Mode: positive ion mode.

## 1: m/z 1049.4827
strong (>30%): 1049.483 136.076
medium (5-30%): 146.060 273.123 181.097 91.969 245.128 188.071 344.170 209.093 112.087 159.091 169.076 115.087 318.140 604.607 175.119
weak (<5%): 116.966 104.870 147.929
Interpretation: Likely formula C52H64N12O12 ([M+H]+, ion C52H65N12O12+). (p = 0.91). Retention time: 1.8 min.
Peak assignments: m/z 112.087 C5H10N3+; m/z 115.087 C5H11N2O+; m/z 136.076 C8H10NO+; m/z 146.060 C9H8NO+; m/z 159.091 C10H11N2+; m/z 169.076 C11H9N2+; m/z 175.119 C6H15N4O2+; m/z 181.097 C9H13N2O2+; m/z 188.071 C11H10NO2+; m/z 209.093 C10H13N2O3+; m/z 245.128 C14H17N2O2+; m/z 273.123 C15H17N2O3+; m/z 344.170 C16H26NO7+; m/z 1049.483 precursor

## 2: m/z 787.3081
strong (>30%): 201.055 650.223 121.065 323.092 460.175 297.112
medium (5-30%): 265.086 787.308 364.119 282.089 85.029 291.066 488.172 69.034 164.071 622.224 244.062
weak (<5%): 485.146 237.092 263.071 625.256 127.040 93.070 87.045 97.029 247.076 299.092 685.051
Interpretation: Likely formula C42H46N2O13 ([M+H]+, ion C42H47N2O13+). Class: Lignan glycosides. (p = 0.95). Retention time: 1.9 min.
Peak assignments: m/z 69.034 C4H5O+; m/z 85.029 C4H5O2+; m/z 121.065 C8H9O+; m/z 164.071 C9H10NO2+; m/z 201.055 C12H9O3+; m/z 237.092 C16H13O2+; m/z 244.062 C13H10NO4+; m/z 263.071 C17H11O3+; m/z 265.086 C17H13O3+; m/z 282.089 C17H14O4+•; m/z 291.066 C18H11O4+; m/z 297.112 C18H17O4+; m/z 323.092 C19H15O5+; m/z 364.119 C21H18NO5+; m/z 460.175 C27H26NO6+; m/z 485.146 C25H25O10+; m/z 488.172 C28H26NO7+; m/z 622.224 C40H32NO6+; m/z 650.223 C34H36NO12+; m/z 787.308 precursor

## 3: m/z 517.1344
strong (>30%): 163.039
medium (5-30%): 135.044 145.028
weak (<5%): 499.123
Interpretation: Isochlorogenic acid A, O=C(C=Cc1ccc(O)c(O)c1)OC1CC(O)(C(=O)O)CC(OC(=O)C=Cc2ccc(O)c(O)c2)C1O or a close isomer (C25H24O12, [M+H]+). Class: Organooxygen compounds. (p = 0.95). Retention time: 1.7 min.
Possible structures for C25H24O12 [M+H]+ (probability): Isochlorogenic acid A, O=C(C=Cc1ccc(O)c(O)c1)OC1CC(O)(C(=O)O)CC(OC(=O)C=Cc2ccc(O)c(O)c2)C1O (42%); 3,4-di-O-caffeoylquinic acid, O=C(C=Cc1ccc(O)c(O)c1)OC1CC(O)(C(=O)O)CC(O)C1OC(=O)C=Cc1ccc(O)c(O)c1 (17%); Cynarin, O=C(C=Cc1ccc(O)c(O)c1)OC1CC(OC(=O)C=Cc2ccc(O)c(O)c2)(C(=O)O)CC(O)C1O (13%); 1,4-Dicaffeoylquinic acid, O=C(C=Cc1ccc(O)c(O)c1)OC1C(O)CC(OC(=O)C=Cc2ccc(O)c(O)c2)(C(=O)O)CC1O (6%); other (22%)
Peak assignments: m/z 135.044 C8H7O2+; m/z 145.028 C9H5O2+; m/z 163.039 C9H7O3+; m/z 499.123 C25H23O11+ (loss of H2O)

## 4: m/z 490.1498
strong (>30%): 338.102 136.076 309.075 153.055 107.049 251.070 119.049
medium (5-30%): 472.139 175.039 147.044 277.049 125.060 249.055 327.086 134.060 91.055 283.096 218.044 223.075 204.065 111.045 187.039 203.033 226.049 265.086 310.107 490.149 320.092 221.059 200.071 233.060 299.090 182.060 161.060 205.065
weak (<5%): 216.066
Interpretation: Composition C27H24NO8+; not identified further. (p = 0.91). Retention time: 1.6 min.
Peak assignments: m/z 91.055 C7H7+; m/z 107.049 C7H7O+; m/z 111.045 C6H7O2+; m/z 119.049 C8H7O+; m/z 125.060 C7H9O2+; m/z 134.060 C8H8NO+; m/z 136.076 C8H10NO+; m/z 147.044 C9H7O2+; m/z 153.055 C8H9O3+; m/z 161.060 C10H9O2+; m/z 175.039 C10H7O3+; m/z 182.060 C12H8NO+; m/z 187.039 C11H7O3+; m/z 200.071 C12H10NO2+; m/z 205.065 C15H9O+; m/z 216.066 C12H10NO3+; m/z 218.044 C11H8NO4+; m/z 221.059 C15H9O2+; m/z 223.075 C15H11O2+; m/z 226.049 C13H8NO3+; m/z 233.060 C16H9O2+; m/z 249.055 C16H9O3+; m/z 251.070 C16H11O3+; m/z 265.086 C17H13O3+; m/z 277.049 C17H9O4+; m/z 283.096 C17H15O4+; m/z 309.075 C18H13O5+; m/z 310.107 C18H16NO4+; m/z 320.092 C19H14NO4+; m/z 327.086 C18H15O6+; m/z 338.102 C19H16NO5+; m/z 472.139 C27H22NO7+ (loss of H2O); m/z 490.149 precursor

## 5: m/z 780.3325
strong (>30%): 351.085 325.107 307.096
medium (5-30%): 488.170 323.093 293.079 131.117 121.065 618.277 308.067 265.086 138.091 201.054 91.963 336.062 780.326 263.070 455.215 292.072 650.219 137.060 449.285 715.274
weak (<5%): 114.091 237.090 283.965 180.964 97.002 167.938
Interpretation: Unknown. Retention time: 1.8 min.

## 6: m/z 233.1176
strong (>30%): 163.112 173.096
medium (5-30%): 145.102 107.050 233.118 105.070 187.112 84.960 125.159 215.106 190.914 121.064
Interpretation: Composition C14H17O3+; not identified further. (p = 1.00). Retention time: 1.7 min.
Peak assignments: m/z 105.070 C8H9+; m/z 107.050 C7H7O+; m/z 121.064 C8H9O+; m/z 145.102 C11H13+ (loss of C3H4O3); m/z 163.112 C11H15O+ (loss of C3H2O2); m/z 173.096 C12H13O+ (loss of C2H4O2); m/z 187.112 C13H15O+ (loss of CH2O2); m/z 215.106 C14H15O2+ (loss of H2O); m/z 233.118 precursor

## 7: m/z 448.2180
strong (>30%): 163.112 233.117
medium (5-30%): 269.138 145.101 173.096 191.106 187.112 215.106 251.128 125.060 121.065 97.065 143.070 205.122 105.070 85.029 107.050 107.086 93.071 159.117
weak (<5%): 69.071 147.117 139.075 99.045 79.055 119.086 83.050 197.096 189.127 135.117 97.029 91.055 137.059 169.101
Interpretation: Likely formula C20H30O10 ([M+NH4]+, ion C20H34NO10+). (p = 0.99). Retention time: 1.7 min.
Possible structures for C20H30O10 [M+NH4]+ (probability): CC(C=CC(=O)O)=CC=CCC(OC1OC(CO)C(O)C(O)C1O)C(C)CC(=O)O (41%); other (59%)
Peak assignments: m/z 69.071 C5H9+; m/z 85.029 C4H5O2+; m/z 93.071 C7H9+; m/z 97.065 C6H9O+; m/z 105.070 C8H9+; m/z 107.050 C7H7O+; m/z 107.086 C8H11+; m/z 121.065 C8H9O+; m/z 125.060 C7H9O2+; m/z 143.070 C7H11O3+; m/z 145.101 C11H13+; m/z 147.117 C11H15+; m/z 159.117 C12H15+; m/z 163.112 C11H15O+; m/z 173.096 C12H13O+; m/z 187.112 C13H15O+; m/z 191.106 C12H15O2+; m/z 205.122 C13H17O2+; m/z 215.106 C14H15O2+; m/z 233.117 C14H17O3+; m/z 251.128 C14H19O4+; m/z 269.138 C14H21O5+

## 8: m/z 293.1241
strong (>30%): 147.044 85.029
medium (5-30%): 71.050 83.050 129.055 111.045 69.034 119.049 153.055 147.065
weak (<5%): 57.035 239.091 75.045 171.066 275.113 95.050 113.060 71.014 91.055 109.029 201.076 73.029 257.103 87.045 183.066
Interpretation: Composition C12H21O8+; not identified further. (p = 1.00). Retention time: 1.9 min.
Peak assignments: m/z 57.035 C3H5O+; m/z 69.034 C4H5O+; m/z 71.050 C4H7O+; m/z 83.050 C5H7O+; m/z 85.029 C4H5O2+; m/z 111.045 C6H7O2+; m/z 119.049 C8H7O+; m/z 129.055 C6H9O3+; m/z 147.044 C9H7O2+; m/z 147.065 C6H11O4+; m/z 153.055 C8H9O3+; m/z 239.091 C12H15O5+ (loss of 3 H2O)

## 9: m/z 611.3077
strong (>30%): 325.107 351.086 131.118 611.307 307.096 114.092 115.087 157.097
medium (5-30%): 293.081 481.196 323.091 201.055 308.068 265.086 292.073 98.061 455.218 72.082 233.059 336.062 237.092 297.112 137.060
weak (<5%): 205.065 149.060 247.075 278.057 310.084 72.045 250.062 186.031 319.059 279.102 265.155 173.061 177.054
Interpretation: Likely formula C32H42N4O8 ([M+H]+, ion C32H43N4O8+). (p = 0.93). Retention time: 1.7 min.
Possible structures for C32H42N4O8 [M+H]+ (probability): COc1cc(C2Oc3c(OC)cc(C=CC(=O)NCCCCNC(C)=O)cc3C2C(=O)NCCCCNC(C)=O)ccc1O (in silico) (22%); other (78%)
Peak assignments: m/z 72.082 C4H10N+; m/z 98.061 C5H8NO+; m/z 114.092 C6H12NO+; m/z 115.087 C5H11N2O+; m/z 131.118 C6H15N2O+; m/z 137.060 C8H9O2+; m/z 149.060 C9H9O2+; m/z 157.097 C7H13N2O2+; m/z 201.055 C12H9O3+; m/z 205.065 C15H9O+; m/z 237.092 C16H13O2+; m/z 247.075 C17H11O2+; m/z 265.086 C17H13O3+; m/z 292.073 C16H10N3O3+; m/z 293.081 C18H13O4+; m/z 297.112 C18H17O4+; m/z 307.096 C19H15O4+; m/z 308.068 C16H10N3O4+; m/z 323.091 C19H15O5+; m/z 325.107 C19H17O5+; m/z 336.062 C17H10N3O5+; m/z 351.086 C20H15O6+; m/z 455.218 C25H31N2O6+; m/z 481.196 C26H29N2O7+; m/z 611.307 precursor

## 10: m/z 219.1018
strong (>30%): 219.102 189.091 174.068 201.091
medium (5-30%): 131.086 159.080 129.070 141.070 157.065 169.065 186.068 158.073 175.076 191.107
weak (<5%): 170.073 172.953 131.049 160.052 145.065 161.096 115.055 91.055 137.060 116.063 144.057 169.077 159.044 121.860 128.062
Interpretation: Composition C13H15O3+; not identified further. (p = 1.00). Retention time: 1.6 min.
Peak assignments: m/z 129.070 C10H9+ (loss of C3H6O3); m/z 131.086 C10H11+ (loss of C3H4O3); m/z 141.070 C11H9+ (loss of C2H6O3); m/z 157.065 C11H9O+ (loss of C2H6O2); m/z 158.073 C11H10O+•; m/z 159.080 C11H11O+ (loss of C2H4O2); m/z 169.065 C12H9O+ (loss of CH6O2); m/z 174.068 C11H10O2+•; m/z 175.076 C11H11O2+ (loss of C2H4O); m/z 186.068 C12H10O2+•; m/z 189.091 C12H13O2+ (loss of CH2O); m/z 191.107 C12H15O2+ (loss of CO); m/z 201.091 C13H13O2+ (loss of H2O); m/z 219.102 precursor

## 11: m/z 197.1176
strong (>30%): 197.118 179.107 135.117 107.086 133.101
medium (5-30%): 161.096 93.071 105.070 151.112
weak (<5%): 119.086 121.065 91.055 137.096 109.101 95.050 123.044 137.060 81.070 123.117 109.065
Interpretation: [M+H]+, C11H16O3, CC1(C)CC(O)CC2(C)OC(=O)C=C12, Loliolide [level 2]. (Organoheterocyclic compounds > Benzofurans). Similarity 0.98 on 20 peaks. Retention time: 1.6 min.
Peak assignments: m/z 81.070 C6H9+; m/z 91.055 C7H7+; m/z 93.071 C7H9+; m/z 95.050 C6H7O+; m/z 105.070 C8H9+ (loss of C3H8O3); m/z 107.086 C8H11+ (loss of C3H6O3); m/z 109.065 C7H9O+ (loss of C4H8O2); m/z 109.101 C8H13+ (loss of C3H4O3); m/z 119.086 C9H11+ (loss of C2H6O3); m/z 121.065 C8H9O+ (loss of C3H8O2); m/z 123.044 C7H7O2+ (loss of C4H10O); m/z 123.117 C9H15+ (loss of C2H2O3); m/z 133.101 C10H13+ (loss of CH2O2 + H2O); m/z 135.117 C10H15+ (loss of CH2O3); m/z 137.060 C8H9O2+ (loss of C3H8O); m/z 137.096 C9H13O+ (loss of C2H4O2); m/z 151.112 C10H15O+ (loss of CH2O2); m/z 161.096 C11H13O+ (loss of 2 H2O); m/z 179.107 C11H15O2+ (loss of H2O); m/z 197.118 precursor

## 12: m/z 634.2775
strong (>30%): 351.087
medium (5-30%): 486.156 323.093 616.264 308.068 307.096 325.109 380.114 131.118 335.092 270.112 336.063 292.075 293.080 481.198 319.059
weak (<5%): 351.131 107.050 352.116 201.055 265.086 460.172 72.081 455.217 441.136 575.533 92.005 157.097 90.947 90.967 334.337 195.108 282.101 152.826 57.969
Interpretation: Likely formula C34H39N3O9 ([M+H]+, ion C34H40N3O9+). (p = 0.95). Retention time: 1.9 min.
Peak assignments: m/z 107.050 C7H7O+; m/z 131.118 C6H15N2O+; m/z 201.055 C12H9O3+; m/z 265.086 C17H13O3+; m/z 270.112 C16H16NO3+; m/z 308.068 C16H10N3O4+; m/z 323.093 C19H15O5+; m/z 325.109 C19H17O5+; m/z 335.092 C20H15O5+; m/z 336.063 C17H10N3O5+; m/z 351.087 C20H15O6+; m/z 380.114 C21H18NO6+; m/z 481.198 C26H29N2O7+; m/z 486.156 C28H24NO7+; m/z 616.264 C34H38N3O8+ (loss of H2O)

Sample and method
Source: Solanum tuberosum
Mass spectrometer: Orbitrap
Material: tuber skin (periderm)
Extract: methanol with 1% acetic acid
MassIVE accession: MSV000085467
